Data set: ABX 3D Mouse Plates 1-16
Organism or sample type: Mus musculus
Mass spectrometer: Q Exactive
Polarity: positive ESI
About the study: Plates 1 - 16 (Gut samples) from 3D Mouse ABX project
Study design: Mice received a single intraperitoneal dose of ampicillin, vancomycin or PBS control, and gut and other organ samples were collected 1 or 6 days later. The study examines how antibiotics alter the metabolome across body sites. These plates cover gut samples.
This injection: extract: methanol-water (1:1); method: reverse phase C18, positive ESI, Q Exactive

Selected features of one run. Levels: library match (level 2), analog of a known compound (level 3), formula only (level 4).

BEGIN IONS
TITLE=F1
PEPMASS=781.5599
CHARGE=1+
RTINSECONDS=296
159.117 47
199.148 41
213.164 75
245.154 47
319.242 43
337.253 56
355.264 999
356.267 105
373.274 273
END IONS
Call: The ion is C48H77O8+. Class: Steroids and steroid derivatives.
Chance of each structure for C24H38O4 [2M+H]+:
  Apocholic acid, CC(CCC(=O)O)C1CCC2=C3CCC4CC(O)CCC4(C)C3CC(O)C21C: 0.30
  7alpha,12alpha-Dihydroxy-5beta-chol-3-en-24-oic Acid, CC(CCC(=O)O)C1CCC2C3C(O)CC4C=CCCC4(C)C3CC(O)C12C: 0.04
  not listed: 0.66
Peak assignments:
  159.117 C12H15+
  199.148 C15H19+
  213.164 C16H21+
  245.154 C16H21O2+
  319.242 C24H31+
  337.253 C24H33O+
  355.264 C24H35O2+
  373.274 C24H37O3+

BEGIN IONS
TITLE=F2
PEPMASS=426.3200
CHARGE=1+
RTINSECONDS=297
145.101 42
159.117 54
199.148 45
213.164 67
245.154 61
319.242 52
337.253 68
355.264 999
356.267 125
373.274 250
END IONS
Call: Neutral formula C24H40O5 ([M+NH4]+); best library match cholic acid, SMILES CC(CCC(=O)O)C1CCC2C3C(O)CC4CC(O)CCC4(C)C3CC(O)C12C. (Lipids and lipid-like molecules > Steroids and steroid derivatives).
Peak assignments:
  145.101 C11H13+
  159.117 C12H15+
  199.148 C15H19+
  213.164 C16H21+
  337.253 C24H33O+ (loss of H11NO4)
  355.264 C24H35O2+ (loss of H9NO3)
  373.274 C24H37O3+ (loss of 2 H2O + NH3)

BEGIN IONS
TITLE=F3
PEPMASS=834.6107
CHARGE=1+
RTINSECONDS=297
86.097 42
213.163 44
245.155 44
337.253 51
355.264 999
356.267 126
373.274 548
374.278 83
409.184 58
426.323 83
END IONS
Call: The ion is C48H84NO10+.
Peak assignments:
  213.163 C16H21+
  245.155 C16H21O2+
  337.253 C24H33O+
  355.264 C24H35O2+
  373.274 C24H37O3+
  426.323 C24H44NO5+

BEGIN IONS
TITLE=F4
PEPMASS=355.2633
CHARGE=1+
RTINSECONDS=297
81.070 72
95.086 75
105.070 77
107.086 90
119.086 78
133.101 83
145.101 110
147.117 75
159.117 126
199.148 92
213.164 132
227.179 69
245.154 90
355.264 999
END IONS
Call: The ion is C24H35O2+. Class: Steroids and steroid derivatives.
Peak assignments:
  81.070 C6H9+
  95.086 C7H11+
  105.070 C8H9+
  107.086 C8H11+
  119.086 C9H11+
  133.101 C10H13+
  145.101 C11H13+
  147.117 C11H15+
  159.117 C12H15+
  199.148 C15H19+
  213.164 C16H21+
  227.179 C17H23+
  245.154 C16H21O2+
  355.264 C24H35O2+ (precursor)

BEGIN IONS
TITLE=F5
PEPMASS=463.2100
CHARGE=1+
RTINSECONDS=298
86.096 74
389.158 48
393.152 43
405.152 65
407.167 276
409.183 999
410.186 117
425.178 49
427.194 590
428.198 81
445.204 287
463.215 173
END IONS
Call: No annotation.

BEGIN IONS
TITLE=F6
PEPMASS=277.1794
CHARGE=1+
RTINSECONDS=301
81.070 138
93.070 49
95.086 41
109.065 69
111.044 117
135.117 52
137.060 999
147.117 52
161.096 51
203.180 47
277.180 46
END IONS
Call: The ion is C17H25O3+.
Peak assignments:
  81.070 C6H9+
  93.070 C7H9+
  95.086 C7H11+
  109.065 C7H9O+
  111.044 C6H7O2+
  135.117 C10H15+
  137.060 C8H9O2+
  147.117 C11H15+
  161.096 C11H13O+
  203.180 C15H23+ (loss of C2H2O3)
  277.180 C17H25O3+ (precursor)

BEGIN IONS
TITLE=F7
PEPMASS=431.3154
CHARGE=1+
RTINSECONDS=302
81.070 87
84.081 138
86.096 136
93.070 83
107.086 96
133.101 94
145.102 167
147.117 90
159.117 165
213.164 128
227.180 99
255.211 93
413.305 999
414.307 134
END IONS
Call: The ion is best explained as C27H43O4+.
Peak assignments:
  81.070 C6H9+
  93.070 C7H9+
  107.086 C8H11+
  133.101 C10H13+
  145.102 C11H13+
  147.117 C11H15+
  159.117 C12H15+
  213.164 C16H21+
  227.180 C17H23+
  255.211 C19H27+
  413.305 C27H41O3+ (loss of H2O)

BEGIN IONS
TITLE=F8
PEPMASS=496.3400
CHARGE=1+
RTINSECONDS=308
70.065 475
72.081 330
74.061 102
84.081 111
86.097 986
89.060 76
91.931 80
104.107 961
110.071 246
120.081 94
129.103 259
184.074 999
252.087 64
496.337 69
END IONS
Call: Fragments are those of a lysophosphatidylcholine. Mass fits LPC 16:0, C24H50NO7P, as [M+H]+.
Peak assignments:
  70.065 C4H8N+
  72.081 C4H10N+
  74.061 C3H8NO+
  84.081 C5H10N+
  86.097 C5H12N+
  104.107 C5H14NO+
  120.081 C8H10N+
  184.074 C5H15NO4P+
  496.337 C24H51NO7P+ (precursor)

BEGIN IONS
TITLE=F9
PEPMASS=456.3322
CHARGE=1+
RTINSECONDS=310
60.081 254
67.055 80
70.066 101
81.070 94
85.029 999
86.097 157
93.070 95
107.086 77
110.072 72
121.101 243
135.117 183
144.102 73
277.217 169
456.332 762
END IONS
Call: Lipid: CAR 18:2;O2 (C25H45NO6, [M+H]+).
Peak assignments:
  60.081 C3H10N+
  67.055 C5H7+
  70.066 C4H8N+
  81.070 C6H9+
  85.029 C4H5O2+
  86.097 C5H12N+
  93.070 C7H9+
  107.086 C8H11+
  121.101 C9H13+
  135.117 C10H15+
  144.102 C7H14NO2+
  277.217 C18H29O2+
  456.332 C25H46NO6+ (precursor)

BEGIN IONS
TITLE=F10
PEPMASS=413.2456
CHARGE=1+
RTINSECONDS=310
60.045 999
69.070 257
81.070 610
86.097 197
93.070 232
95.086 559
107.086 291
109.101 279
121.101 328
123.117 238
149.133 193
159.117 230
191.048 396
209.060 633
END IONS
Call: C21H37N2O4S+; most likely C21H36N2O4S as [M+H]+. No structure assigned.
Chance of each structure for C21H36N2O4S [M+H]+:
  CC(C)=CCCC(C)=CCCC(C)=CCSCC(NC(=O)C(N)CO)C(=O)O (in silico): 0.21
  not listed: 0.79
Peak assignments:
  60.045 C2H6NO+
  69.070 C5H9+
  81.070 C6H9+
  86.097 C5H12N+
  93.070 C7H9+
  95.086 C7H11+
  107.086 C8H11+
  109.101 C8H13+
  121.101 C9H13+
  123.117 C9H15+
  149.133 C11H17+
  159.117 C12H15+

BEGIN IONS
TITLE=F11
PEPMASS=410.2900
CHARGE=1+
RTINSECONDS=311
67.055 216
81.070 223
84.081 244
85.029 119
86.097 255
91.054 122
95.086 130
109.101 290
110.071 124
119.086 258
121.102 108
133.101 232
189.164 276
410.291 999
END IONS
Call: acylcarnitine; CAR 16:3;O; C23H39NO5; [M+H]+. The places of the oxygens and of any double bond are not determined.
Peak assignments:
  67.055 C5H7+
  81.070 C6H9+
  84.081 C5H10N+
  85.029 C4H5O2+
  86.097 C5H12N+
  91.054 C7H7+
  95.086 C7H11+
  109.101 C8H13+
  119.086 C9H11+
  121.102 C9H13+
  133.101 C10H13+
  189.164 C14H21+
  410.291 C23H40NO5+ (precursor)

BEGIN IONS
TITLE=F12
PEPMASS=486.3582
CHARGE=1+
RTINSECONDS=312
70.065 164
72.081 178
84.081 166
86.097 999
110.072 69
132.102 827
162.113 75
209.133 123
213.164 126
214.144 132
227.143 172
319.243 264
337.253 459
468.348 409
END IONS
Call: The ion is C30H48NO4+. Class: Steroids and steroid derivatives.
Peak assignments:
  70.065 C4H8N+
  72.081 C4H10N+
  84.081 C5H10N+
  86.097 C5H12N+
  132.102 C6H14NO2+
  162.113 C7H16NO3+
  209.133 C16H17+
  213.164 C16H21+
  214.144 C11H20NO3+
  227.143 C16H19O+
  337.253 C24H33O+
  468.348 C30H46NO3+ (loss of H2O)

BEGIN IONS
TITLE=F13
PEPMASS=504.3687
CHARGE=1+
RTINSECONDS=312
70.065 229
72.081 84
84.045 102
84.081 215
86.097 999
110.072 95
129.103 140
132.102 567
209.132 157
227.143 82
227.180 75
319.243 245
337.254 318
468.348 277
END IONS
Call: The ion is C30H50NO5+. Class: Steroids and steroid derivatives.
Peak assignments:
  70.065 C4H8N+
  72.081 C4H10N+
  84.045 C4H6NO+
  84.081 C5H10N+
  86.097 C5H12N+
  132.102 C6H14NO2+
  209.132 C16H17+
  227.143 C16H19O+
  227.180 C17H23+
  468.348 C30H46NO3+ (loss of 2 H2O)

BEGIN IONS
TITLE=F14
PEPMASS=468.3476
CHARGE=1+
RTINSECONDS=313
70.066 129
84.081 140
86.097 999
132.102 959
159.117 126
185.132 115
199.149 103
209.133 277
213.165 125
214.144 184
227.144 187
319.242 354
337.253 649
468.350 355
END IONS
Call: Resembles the [M+H-2H2O]+ spectrum of Ile-DCA (CCC(C)C(NC(=O)CCC(C)C1CCC2C3CCC4CC(O)CCC4(C)C3CC(O)C12C)C(=O)O, m/z 470.3629); the precursor differs by -H2. That gives C30H46NO3+. The link is tentative. May be an in-source fragment of F12.
Peak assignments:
  84.081 C5H10N+
  86.097 C5H12N+
  132.102 C6H14NO2+
  159.117 C12H15+
  185.132 C14H17+
  199.149 C15H19+
  209.133 C16H17+
  213.165 C16H21+
  214.144 C11H20NO3+
  227.144 C16H19O+
  319.242 C24H31+
  337.253 C24H33O+
  468.350 C30H46NO3+ (precursor)

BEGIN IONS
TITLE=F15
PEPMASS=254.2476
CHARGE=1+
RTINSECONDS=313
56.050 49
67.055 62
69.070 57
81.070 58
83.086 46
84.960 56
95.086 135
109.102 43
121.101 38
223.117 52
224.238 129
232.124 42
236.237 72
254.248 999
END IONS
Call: The ion is C16H32NO+.
Peak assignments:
  56.050 C3H6N+
  67.055 C5H7+
  69.070 C5H9+
  81.070 C6H9+
  83.086 C6H11+
  95.086 C7H11+
  109.102 C8H13+
  121.101 C9H13+
  224.238 C15H30N+ (loss of CH2O)
  236.237 C16H30N+ (loss of H2O)
  254.248 C16H32NO+ (precursor)

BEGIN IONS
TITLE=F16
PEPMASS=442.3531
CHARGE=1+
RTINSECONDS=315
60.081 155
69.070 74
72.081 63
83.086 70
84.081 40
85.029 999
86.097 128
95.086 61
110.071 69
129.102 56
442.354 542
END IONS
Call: acylcarnitine; CAR 18:1;O; C25H47NO5; [M+H]+.
Peak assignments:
  60.081 C3H10N+
  69.070 C5H9+
  72.081 C4H10N+
  83.086 C6H11+
  84.081 C5H10N+
  85.029 C4H5O2+
  86.097 C5H12N+
  95.086 C7H11+
  442.354 C25H48NO5+ (precursor)

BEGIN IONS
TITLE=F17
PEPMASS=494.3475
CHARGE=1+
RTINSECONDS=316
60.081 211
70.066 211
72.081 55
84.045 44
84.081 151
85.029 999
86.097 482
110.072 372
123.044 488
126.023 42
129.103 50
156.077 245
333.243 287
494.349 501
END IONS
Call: Lipid: CAR 21:4;O2 (C28H47NO6, [M+H]+). The places of the oxygens and of any double bond are not determined.
Peak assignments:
  60.081 C3H10N+
  70.066 C4H8N+
  72.081 C4H10N+
  84.045 C4H6NO+
  84.081 C5H10N+
  85.029 C4H5O2+
  86.097 C5H12N+
  123.044 C7H7O2+
  333.243 C21H33O3+
  494.349 C28H48NO6+ (precursor)

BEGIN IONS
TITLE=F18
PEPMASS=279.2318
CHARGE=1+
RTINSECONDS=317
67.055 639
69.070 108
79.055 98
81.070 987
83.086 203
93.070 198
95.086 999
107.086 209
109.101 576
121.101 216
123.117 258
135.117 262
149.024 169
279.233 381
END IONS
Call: The ion is C18H31O2+. Class: Fatty Acyls.
Peak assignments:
  67.055 C5H7+
  69.070 C5H9+
  79.055 C6H7+
  81.070 C6H9+
  83.086 C6H11+
  93.070 C7H9+
  95.086 C7H11+
  107.086 C8H11+
  109.101 C8H13+
  121.101 C9H13+
  123.117 C9H15+
  135.117 C10H15+
  279.233 C18H31O2+ (precursor)

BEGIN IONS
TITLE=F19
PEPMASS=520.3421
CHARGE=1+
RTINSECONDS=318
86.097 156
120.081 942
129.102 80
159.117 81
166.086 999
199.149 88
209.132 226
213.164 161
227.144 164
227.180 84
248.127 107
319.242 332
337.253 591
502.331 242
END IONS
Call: The ion is C33H46NO4+. Class: Steroids and steroid derivatives.
Peak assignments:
  86.097 C5H12N+
  120.081 C8H10N+
  159.117 C12H15+
  166.086 C9H12NO2+
  199.149 C15H19+
  209.132 C16H17+
  213.164 C16H21+
  227.144 C16H19O+
  227.180 C17H23+
  319.242 C24H31+
  337.253 C24H33O+
  502.331 C33H44NO3+ (loss of H2O)

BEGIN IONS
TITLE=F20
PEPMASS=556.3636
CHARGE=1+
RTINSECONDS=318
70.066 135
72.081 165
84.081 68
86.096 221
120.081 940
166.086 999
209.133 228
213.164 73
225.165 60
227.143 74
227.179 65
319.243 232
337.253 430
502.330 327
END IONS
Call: Level 3: C33H49NO6 | [M+H]+ | Phe-CA or isomer | CC(CCC(=O)NC(Cc1ccccc1)C(=O)O)C1CCC2C3C(O)CC4CC(O)CCC4(C)C3CC(O)C12C The isomer Phe-gMCA (CC(CCC(=O)NC(Cc1ccccc1)C(=O)O)C1CCC2C3C(O)C(O)C4CC(O)CCC4(C)C3CCC12C) fits about as well.
Peak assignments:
  120.081 C8H10N+
  166.086 C9H12NO2+
  209.133 C16H17+
  213.164 C16H21+
  225.165 C17H21+
  227.143 C16H19O+
  227.179 C17H23+
  319.243 C24H31+
  337.253 C24H33O+
  502.330 C30H46O6+•

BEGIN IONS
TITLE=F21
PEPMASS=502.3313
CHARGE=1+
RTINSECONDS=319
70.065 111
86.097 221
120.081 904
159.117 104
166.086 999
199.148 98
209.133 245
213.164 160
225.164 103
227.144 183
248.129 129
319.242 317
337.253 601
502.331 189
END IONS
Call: Level 3: related to the [M+H-2H2O]+ ion of Phenylalanine conjugated chenodeoxycholic acid, CC(CCC(=O)NC(Cc1ccccc1)C(=O)O)C1CCC2C3C(O)CC4CC(O)CCC4(C)C3CCC12C, with -H2 (-2.0157 Da). That gives C33H44NO3+. The scaffold is a hypothesis. May be an in-source fragment of F19.
Peak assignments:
  120.081 C8H10N+
  159.117 C12H15+
  166.086 C9H12NO2+
  199.148 C15H19+
  209.133 C16H17+
  213.164 C16H21+
  225.164 C17H21+
  227.144 C16H19O+
  248.129 C14H18NO3+
  319.242 C24H31+
  337.253 C24H33O+
  502.331 C33H44NO3+ (precursor)

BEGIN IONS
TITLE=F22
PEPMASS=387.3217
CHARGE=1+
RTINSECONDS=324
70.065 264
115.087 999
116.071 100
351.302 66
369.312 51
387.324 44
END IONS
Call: Level 3: C21H42N2O4 | [M+H]+ | 3-hydroxyhexadecanoyl ornithine or isomer | CCCCCCCCCCCCCC(O)CC(=O)NC(CCCN)C(=O)O The isomer (3-hydroxypentadecanoyl)lysine fits about as well.
Peak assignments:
  70.065 C4H8N+
  115.087 C5H11N2O+
  116.071 C5H10NO2+
  351.302 C21H39N2O2+ (loss of 2 H2O)
  369.312 C21H41N2O3+ (loss of H2O)
  387.324 C21H43N2O4+ (precursor)

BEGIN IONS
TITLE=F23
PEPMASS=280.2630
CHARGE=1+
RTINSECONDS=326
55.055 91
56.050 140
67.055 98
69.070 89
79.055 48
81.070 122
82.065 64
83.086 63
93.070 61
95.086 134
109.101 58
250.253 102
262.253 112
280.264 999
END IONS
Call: The ion is C18H34NO+.
Peak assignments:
  55.055 C4H7+
  56.050 C3H6N+
  67.055 C5H7+
  69.070 C5H9+
  79.055 C6H7+
  81.070 C6H9+
  82.065 C5H8N+
  83.086 C6H11+
  93.070 C7H9+
  95.086 C7H11+
  109.101 C8H13+
  250.253 C17H32N+ (loss of CH2O)
  262.253 C18H32N+ (loss of H2O)
  280.264 C18H34NO+ (precursor)

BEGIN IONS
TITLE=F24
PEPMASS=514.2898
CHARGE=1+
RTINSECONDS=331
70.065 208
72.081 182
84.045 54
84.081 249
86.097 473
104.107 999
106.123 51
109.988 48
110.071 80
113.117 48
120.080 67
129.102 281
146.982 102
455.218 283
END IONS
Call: Lipid LPC 16:2 (C24H46NO7P, [M+Na]+); chains and positions are not fixed.
Peak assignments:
  70.065 C4H8N+
  72.081 C4H10N+
  84.045 C4H6NO+
  84.081 C5H10N+
  86.097 C5H12N+
  104.107 C5H14NO+
  109.988 C4NO3+
  120.080 C8H10N+
  146.982 C2H5NaO4P+
  455.218 C21H37NaO7P+ (loss of C3H9N)

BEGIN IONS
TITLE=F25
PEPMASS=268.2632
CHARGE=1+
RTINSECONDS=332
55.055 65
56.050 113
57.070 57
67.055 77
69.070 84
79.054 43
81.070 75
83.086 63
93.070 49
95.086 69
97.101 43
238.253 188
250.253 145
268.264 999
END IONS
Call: The ion is C17H34NO+.
Peak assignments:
  55.055 C4H7+
  56.050 C3H6N+
  57.070 C4H9+
  67.055 C5H7+
  69.070 C5H9+
  79.054 C6H7+
  81.070 C6H9+
  83.086 C6H11+
  93.070 C7H9+
  95.086 C7H11+
  97.101 C7H13+
  238.253 C16H32N+ (loss of CH2O)
  250.253 C17H32N+ (loss of H2O)
  268.264 C17H34NO+ (precursor)

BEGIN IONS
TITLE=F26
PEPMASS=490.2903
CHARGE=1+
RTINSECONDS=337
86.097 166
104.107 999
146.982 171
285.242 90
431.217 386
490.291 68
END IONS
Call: LPC 14:0, C22H46NO7P, [M+Na]+ (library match). Belongs to lysophosphatidylcholine.
Peak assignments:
  86.097 C5H12N+
  104.107 C5H14NO+
  146.982 C2H5NaO4P+
  285.242 C17H33O3+
  431.217 C19H37NaO7P+ (loss of C3H9N)
  490.291 C22H46NNaO7P+ (precursor)

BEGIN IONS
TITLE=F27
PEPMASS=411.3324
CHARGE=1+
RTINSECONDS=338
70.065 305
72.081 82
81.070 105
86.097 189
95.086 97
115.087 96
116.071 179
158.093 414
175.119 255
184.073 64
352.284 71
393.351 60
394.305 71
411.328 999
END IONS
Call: Level 3: C22H42N4O3 | [M+H]+ | FA 16:1 amide of arginine or isomer. (N-acyl amide).
Peak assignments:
  70.065 C4H8N+
  72.081 C4H10N+
  81.070 C6H9+
  95.086 C7H11+
  115.087 C5H11N2O+
  116.071 C5H10NO2+
  158.093 C6H12N3O2+
  175.119 C6H15N4O2+
  352.284 C21H38NO3+ (loss of CH5N3)

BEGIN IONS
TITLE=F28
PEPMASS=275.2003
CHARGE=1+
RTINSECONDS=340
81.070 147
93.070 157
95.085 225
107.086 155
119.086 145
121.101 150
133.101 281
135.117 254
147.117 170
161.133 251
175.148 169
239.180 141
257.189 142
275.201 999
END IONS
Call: The ion is C18H27O2+.
Peak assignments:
  81.070 C6H9+
  93.070 C7H9+
  95.085 C7H11+
  107.086 C8H11+
  119.086 C9H11+
  121.101 C9H13+
  133.101 C10H13+
  135.117 C10H15+
  147.117 C11H15+
  161.133 C12H17+
  175.148 C13H19+
  239.180 C18H23+ (loss of 2 H2O)
  257.189 C18H25O+ (loss of H2O)
  275.201 C18H27O2+ (precursor)

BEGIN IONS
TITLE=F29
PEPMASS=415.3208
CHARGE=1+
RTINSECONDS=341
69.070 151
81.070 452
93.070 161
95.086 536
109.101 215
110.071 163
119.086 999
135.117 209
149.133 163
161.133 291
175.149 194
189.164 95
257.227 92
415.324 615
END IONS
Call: No confident match or formula.

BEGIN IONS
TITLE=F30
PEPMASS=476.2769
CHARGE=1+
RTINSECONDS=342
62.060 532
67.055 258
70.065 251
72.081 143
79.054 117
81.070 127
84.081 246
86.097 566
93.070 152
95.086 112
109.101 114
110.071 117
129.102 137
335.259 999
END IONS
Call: [M+H]+ of LPE 18:3, C23H42NO7P (rule-based lipid annotation).
Peak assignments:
  62.060 C2H8NO+
  67.055 C5H7+
  70.065 C4H8N+
  72.081 C4H10N+
  79.054 C6H7+
  81.070 C6H9+
  84.081 C5H10N+
  93.070 C7H9+
  95.086 C7H11+
  109.101 C8H13+
  335.259 C21H35O3+
